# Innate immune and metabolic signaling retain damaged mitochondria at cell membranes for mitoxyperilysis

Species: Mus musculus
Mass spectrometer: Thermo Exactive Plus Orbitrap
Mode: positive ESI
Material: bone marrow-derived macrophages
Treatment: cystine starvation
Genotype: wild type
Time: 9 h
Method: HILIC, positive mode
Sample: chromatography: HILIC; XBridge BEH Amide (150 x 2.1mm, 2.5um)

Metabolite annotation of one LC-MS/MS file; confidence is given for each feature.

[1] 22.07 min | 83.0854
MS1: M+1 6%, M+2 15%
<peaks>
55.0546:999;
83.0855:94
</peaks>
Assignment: Ion formula C6H11+; adduct and structure open. (p = 0.99)

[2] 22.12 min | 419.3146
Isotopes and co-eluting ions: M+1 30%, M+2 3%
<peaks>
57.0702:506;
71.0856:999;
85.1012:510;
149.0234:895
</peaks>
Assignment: Formula only (level 4): C26H42O4, [M+H]+.

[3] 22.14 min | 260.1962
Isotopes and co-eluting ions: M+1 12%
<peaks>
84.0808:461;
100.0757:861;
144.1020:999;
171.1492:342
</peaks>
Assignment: Likely formula C12H25N3O3 ([M+H]+, ion C12H26N3O3+). Likely class: Carboxylic acids and derivatives. (p = 0.99).
Candidates for C12H25N3O3 [M+H]+, with the chance of each: CC(=O)NCCCNCCCCNCCC(=O)O (in silico), p=0.22; none of these, p=0.78

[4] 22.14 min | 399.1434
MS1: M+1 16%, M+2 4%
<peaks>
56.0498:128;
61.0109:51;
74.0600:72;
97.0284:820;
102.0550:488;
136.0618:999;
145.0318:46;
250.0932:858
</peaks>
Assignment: Putatively S-adenosyl-L-methionine (C15H22N6O5S, [M+H]+): n1cn(C2OC(C[S+](C)CCC(N)C(=O)[O-])C(O)C2O)c2ncnc(N)c12

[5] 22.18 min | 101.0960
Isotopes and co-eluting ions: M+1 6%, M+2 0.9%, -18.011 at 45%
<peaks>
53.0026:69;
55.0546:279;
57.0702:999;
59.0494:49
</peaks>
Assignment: Likely formula C6H12O ([M+H]+, ion C6H13O+). (p = 0.91).
Candidates, with the chance of each: n-Butyl vinyl ether, C=COCCCC as [M+H]+, p=0.16; 2-Butoxyethanol, CCCCOCCO as [M+H-H2O]+, p=0.04; 1-ethenoxy-2-methylpropane, C=COCC(C)C as [M+H]+, p=0.04; 3-methylpentanal, CCC(C)CC=O as [M+H]+, p=0.03; 3,3-Dimethylbutyraldehyde, CC(C)(C)CC=O as [M+H]+, p=0.03; none of these, p=0.70

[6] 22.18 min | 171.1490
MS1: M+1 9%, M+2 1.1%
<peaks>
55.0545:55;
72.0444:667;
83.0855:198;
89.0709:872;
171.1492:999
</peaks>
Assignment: Ion formula C9H19N2O+; adduct and structure open. (p = 1.00)

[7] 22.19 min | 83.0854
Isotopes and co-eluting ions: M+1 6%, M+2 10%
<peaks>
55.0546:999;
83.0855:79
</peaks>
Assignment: Ion formula C6H11+; adduct and structure open. (p = 0.99)

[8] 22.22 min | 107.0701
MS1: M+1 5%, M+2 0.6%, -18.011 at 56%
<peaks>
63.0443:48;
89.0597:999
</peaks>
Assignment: Likely formula C4H10O3 ([M+H]+, ion C4H11O3+). (p = 0.77).
Candidates for C4H10O3 [M+H]+, with the chance of each: Diethylene glycol, OCCOCCO, p=0.39; 1,2,4-Butanetriol, OCCC(O)CO, p=0.21; 3-methoxypropane-1,2-diol, COCC(O)CO, p=0.09; none of these, p=0.31

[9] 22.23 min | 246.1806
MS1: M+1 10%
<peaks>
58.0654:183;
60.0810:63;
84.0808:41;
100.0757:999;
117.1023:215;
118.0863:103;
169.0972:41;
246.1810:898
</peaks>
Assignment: Likely formula C11H24N3O3 ([M]+, ion C11H24N3O3+). (p = 0.71).
Candidates for C11H24N3O3 [M]+, with the chance of each: C[N+](C)(C)CC(=O)NCCCCC(N)C(=O)O, p=0.22; C[N+](C)(C)CC(=O)NC(CCCCN)C(=O)O (in silico), p=0.12; none of these, p=0.66

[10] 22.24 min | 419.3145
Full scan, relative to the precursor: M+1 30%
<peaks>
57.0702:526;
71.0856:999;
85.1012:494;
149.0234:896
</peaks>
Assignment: C26H43O4+ fits the precursor and fragments; [M+H]+ of C26H42O4. Structure not assigned.

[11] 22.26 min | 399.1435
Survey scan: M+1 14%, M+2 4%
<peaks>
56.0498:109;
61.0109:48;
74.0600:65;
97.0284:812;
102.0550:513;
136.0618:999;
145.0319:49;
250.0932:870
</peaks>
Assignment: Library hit: S-adenosyl-L-methionine; C15H22N6O5S; [M+H]+; C[S+](CCC(N)C(=O)[O-])CC1OC(n2cnc3c(N)ncnc32)C(O)C1O. Class: 5-deoxyribonucleosides.

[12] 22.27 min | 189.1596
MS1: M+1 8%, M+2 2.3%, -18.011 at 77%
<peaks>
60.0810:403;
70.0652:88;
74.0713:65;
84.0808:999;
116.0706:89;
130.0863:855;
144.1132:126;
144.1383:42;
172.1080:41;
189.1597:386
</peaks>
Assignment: Ion formula C9H21N2O2+; adduct and structure open. (p = 1.00)

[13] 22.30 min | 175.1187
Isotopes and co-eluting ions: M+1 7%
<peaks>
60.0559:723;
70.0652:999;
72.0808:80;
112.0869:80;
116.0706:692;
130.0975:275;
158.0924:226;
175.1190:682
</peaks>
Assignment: Level 2: Arginine | C6H14N4O2 | [M+H]+ | N=C(N)NCCCC(N)C(=O)O. Class: Organic acids and derivatives > Carboxylic acids and derivatives.

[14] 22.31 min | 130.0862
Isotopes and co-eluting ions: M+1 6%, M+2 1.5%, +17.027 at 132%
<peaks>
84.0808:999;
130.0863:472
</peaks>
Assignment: Ion formula C6H12NO2+; adduct and structure open. Likely class: Carboxylic acids and derivatives. May be an in-source fragment. (p = 1.00)

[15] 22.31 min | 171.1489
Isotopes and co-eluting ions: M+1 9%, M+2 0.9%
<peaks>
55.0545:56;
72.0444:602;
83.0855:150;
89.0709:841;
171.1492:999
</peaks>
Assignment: Likely formula C9H18N2O ([M+H]+, ion C9H19N2O+). (p = 0.90).
Candidates for C9H18N2O [M+H]+, with the chance of each: 3-Cyclohexyl-1,1-dimethylurea, CN(C)C(=O)NC1CCCCC1, p=0.28; none of these, p=0.72

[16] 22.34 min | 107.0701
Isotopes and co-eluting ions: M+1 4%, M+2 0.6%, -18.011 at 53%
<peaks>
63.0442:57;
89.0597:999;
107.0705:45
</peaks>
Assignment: Ion formula C4H11O3+; adduct and structure open. (p = 1.00).
Candidates for C4H10O3 [M+H]+, with the chance of each: Diethylene glycol, OCCOCCO, p=0.11; 1,2,4-Butanetriol, OCCC(O)CO, p=0.07; 3-methoxypropane-1,2-diol, COCC(O)CO, p=0.03; none of these, p=0.79

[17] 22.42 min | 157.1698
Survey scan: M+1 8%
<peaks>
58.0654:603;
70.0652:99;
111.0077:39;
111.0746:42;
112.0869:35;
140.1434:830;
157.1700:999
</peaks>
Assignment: Level 2: 4-Amino-2,2,6,6-tetramethylpyridine | C9H20N2 | [M+H]+ | CC1(C)CC(N)CC(C)(C)N1 The isomer NCCCNC1CCCCC1 fits about as well. Compound class: Organoheterocyclic compounds > Piperidines.

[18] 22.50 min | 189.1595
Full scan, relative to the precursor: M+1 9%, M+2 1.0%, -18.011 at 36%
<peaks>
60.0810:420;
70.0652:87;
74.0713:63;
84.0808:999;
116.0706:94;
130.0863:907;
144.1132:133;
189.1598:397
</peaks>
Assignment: Ion formula C9H21N2O2+; adduct and structure open. (p = 1.00)

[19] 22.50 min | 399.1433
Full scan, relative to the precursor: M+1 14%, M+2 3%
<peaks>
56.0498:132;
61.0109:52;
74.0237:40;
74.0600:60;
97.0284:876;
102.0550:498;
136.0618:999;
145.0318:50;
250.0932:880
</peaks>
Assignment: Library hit: S-adenosyl-L-methionine; C15H22N6O5S; [M+H]+; C[S+](CCC(N)C(=O)[O-])CC1OC(n2cnc3c(N)ncnc32)C(O)C1O. (Nucleosides, nucleotides, and analogues > 5-deoxyribonucleosides)

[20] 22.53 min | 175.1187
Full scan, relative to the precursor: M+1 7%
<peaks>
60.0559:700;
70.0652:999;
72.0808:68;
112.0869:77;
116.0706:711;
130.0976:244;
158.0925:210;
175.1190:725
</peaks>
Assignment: Level 2: Arginine | C6H14N4O2 | [M+H]+ | N=C(N)NCCCC(N)C(=O)O

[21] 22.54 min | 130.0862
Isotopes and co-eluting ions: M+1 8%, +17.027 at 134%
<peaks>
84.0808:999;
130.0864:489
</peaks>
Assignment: Ion formula C6H12NO2+; adduct and structure open. Likely class: Carboxylic acids and derivatives. May be an in-source fragment. (p = 1.00)

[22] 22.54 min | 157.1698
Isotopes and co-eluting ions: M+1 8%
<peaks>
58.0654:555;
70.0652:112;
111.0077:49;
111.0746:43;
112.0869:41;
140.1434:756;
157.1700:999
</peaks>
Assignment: C9H20N2, [M+H]+: 4-Amino-2,2,6,6-tetramethylpyridine or an isomer (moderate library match). CC1(C)CC(N)CC(C)(C)N1 Alternative with the same formula: NCCCNC1CCCCC1. (Organoheterocyclic compounds > Piperidines)

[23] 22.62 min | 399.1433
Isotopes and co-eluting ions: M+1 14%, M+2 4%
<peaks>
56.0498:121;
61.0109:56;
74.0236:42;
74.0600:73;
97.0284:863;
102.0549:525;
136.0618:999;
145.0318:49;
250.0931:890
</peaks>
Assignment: C15H22N6O5S, seen as [M+H]+. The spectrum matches S-adenosyl-L-methionine, c12ncn(C3OC(C[S+](C)CCC(N)C(=O)[O-])C(O)C3O)c1ncnc2N (MSI level 2).

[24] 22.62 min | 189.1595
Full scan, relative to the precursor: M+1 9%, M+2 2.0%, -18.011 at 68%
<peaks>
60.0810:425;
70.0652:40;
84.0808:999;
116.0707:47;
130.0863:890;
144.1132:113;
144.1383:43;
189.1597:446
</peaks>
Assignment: Ion formula C9H21N2O2+; adduct and structure open. (p = 1.00)

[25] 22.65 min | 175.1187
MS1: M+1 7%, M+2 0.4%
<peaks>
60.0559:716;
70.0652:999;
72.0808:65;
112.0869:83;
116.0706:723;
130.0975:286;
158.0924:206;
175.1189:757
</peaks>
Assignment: [M+H]+ of Arginine (C6H14N4O2); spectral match. N=C(N)NCCCC(N)C(=O)O

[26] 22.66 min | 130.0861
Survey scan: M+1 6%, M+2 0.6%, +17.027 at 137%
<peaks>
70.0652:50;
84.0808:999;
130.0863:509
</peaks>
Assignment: Ion formula C6H12NO2+; adduct and structure open. Likely class: Carboxylic acids and derivatives. May be an in-source fragment. (p = 1.00)

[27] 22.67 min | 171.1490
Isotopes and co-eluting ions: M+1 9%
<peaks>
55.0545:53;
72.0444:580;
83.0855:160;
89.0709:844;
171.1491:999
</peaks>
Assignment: Likely formula C9H18N2O ([M+H]+, ion C9H19N2O+). (p = 0.91).
Candidates for C9H18N2O [M+H]+, with the chance of each: 3-Cyclohexyl-1,1-dimethylurea, CN(C)C(=O)NC1CCCCC1, p=0.28; none of these, p=0.72

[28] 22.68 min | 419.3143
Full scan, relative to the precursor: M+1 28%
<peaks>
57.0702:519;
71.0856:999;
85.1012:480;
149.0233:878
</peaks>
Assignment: Level 4: C26H43O4+.

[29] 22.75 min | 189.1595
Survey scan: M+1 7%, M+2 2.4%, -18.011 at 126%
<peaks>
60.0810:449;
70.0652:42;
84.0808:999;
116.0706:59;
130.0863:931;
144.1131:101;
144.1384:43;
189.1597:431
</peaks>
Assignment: Ion formula C9H21N2O2+; adduct and structure open. Likely class: Carboxylic acids and derivatives. (p = 1.00)

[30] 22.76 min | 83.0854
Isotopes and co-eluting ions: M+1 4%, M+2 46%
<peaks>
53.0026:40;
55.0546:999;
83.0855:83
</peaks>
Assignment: Ion formula C6H11+; adduct and structure open. (p = 0.99)

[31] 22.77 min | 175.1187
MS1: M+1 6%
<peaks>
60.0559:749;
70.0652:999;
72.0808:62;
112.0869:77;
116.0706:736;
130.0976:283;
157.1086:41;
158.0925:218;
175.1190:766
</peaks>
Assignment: [M+H]+, C6H14N4O2, N=C(N)NCCCC(N)C(=O)O, Arginine [level 2]. Compound class: Organic acids and derivatives / Carboxylic acids and derivatives.

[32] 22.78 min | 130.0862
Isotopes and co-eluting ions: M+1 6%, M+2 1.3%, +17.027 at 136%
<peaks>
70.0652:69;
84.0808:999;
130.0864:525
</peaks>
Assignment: Ion formula C6H12NO2+; adduct and structure open. Likely class: Carboxylic acids and derivatives. May be an in-source fragment. (p = 1.00)

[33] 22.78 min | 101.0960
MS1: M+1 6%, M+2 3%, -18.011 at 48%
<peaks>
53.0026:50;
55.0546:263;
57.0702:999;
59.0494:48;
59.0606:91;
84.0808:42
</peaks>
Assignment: Likely formula C6H12O ([M+H]+, ion C6H13O+). Likely class: Organooxygen compounds. (p = 0.91).
Candidates, with the chance of each: n-Butyl vinyl ether, C=COCCCC as [M+H]+, p=0.16; 2-Butoxyethanol, CCCCOCCO as [M+H-H2O]+, p=0.04; 1-ethenoxy-2-methylpropane, C=COCC(C)C as [M+H]+, p=0.04; 3-methylpentanal, CCC(C)CC=O as [M+H]+, p=0.03; 3,3-Dimethylbutyraldehyde, CC(C)(C)CC=O as [M+H]+, p=0.03; none of these, p=0.70

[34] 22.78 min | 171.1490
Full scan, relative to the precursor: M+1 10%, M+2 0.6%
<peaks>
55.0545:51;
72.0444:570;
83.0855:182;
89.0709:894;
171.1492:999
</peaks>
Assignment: Likely formula C9H18N2O ([M+H]+, ion C9H19N2O+). (p = 0.90).
Candidates for C9H18N2O [M+H]+, with the chance of each: 3-Cyclohexyl-1,1-dimethylurea, CN(C)C(=O)NC1CCCCC1, p=0.28; none of these, p=0.72

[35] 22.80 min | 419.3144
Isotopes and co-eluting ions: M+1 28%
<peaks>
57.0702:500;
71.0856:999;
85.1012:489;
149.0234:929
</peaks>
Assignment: Level 4: C26H43O4+.

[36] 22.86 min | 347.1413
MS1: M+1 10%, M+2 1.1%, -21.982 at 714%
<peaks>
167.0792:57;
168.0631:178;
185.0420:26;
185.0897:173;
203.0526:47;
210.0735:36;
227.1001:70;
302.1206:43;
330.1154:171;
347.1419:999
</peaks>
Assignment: Likely formula C12H24N2O8 ([M+Na]+, ion C12H24N2NaO8+). (p = 0.99).
Candidates for C12H24N2O8 [M+Na]+, with the chance of each: 5-(beta-galactosyloxy)-lysine, NCC(CCC(N)C(=O)O)OC1OC(CO)C(O)C(O)C1O, p=0.21; NCC(O)CCC(NC1OC(CO)C(O)C(O)C1O)C(=O)O, p=0.03; none of these, p=0.76

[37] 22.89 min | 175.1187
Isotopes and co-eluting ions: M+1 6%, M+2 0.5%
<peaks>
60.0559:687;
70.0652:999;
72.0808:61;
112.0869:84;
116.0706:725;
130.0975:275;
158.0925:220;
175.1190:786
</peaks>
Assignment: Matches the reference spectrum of Arginine. Formula C6H14N4O2, ion [M+H]+, structure N=C(N)NCCCC(N)C(=O)O. Class: Organic acids and derivatives > Carboxylic acids and derivatives.

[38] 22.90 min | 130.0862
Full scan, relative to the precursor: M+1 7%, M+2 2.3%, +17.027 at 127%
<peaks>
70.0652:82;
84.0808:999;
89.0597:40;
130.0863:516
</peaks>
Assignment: Likely formula C6H11NO2 ([M+H]+, ion C6H12NO2+). Likely class: Carboxylic acids and derivatives. (p = 0.96).
Candidates for C6H11NO2 [M+H]+, with the chance of each: Pipecolic acid, O=C(O)C1CCCCN1, p=0.37; cycloleucine, NC1(C(=O)O)CCCC1, p=0.04; N-Methyl-L-proline, CN1CCCC1C(=O)O, p=0.04; none of these, p=0.55
